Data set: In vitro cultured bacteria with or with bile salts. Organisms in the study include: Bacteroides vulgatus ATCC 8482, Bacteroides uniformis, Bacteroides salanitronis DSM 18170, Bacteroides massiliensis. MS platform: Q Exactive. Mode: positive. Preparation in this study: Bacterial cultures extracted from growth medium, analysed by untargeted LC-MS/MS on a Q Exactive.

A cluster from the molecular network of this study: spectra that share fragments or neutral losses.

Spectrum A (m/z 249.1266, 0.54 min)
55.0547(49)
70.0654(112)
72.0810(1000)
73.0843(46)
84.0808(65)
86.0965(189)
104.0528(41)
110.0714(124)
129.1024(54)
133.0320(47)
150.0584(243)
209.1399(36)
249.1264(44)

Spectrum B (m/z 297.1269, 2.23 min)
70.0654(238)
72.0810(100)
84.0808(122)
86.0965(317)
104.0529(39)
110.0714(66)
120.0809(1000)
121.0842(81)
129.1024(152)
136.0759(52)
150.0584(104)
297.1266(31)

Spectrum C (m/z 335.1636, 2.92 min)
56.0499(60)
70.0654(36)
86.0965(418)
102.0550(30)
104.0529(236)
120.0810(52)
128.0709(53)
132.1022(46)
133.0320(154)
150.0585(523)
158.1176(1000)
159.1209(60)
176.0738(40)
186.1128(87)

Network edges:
B - A: 48.0003 (+C4)
C - A: 86.0370 (+C4H6O2)

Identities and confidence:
B: C14H20N2O3S, [M+H]+: H-Phe-Met-OH or an isomer (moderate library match). C(=O)(O)C(CCSC)NC(=O)C(N)Cc1ccccc1
A: [M+H]+ of C10H20N2O3S; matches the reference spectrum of C(C)(C)C(N)C(=O)NC(CCSC)C(=O)O.
C: Ion C14H27N2O5S+, likely [M+H]+ of C14H26N2O5S; structure open. Class: Carboxylic acids and derivatives.
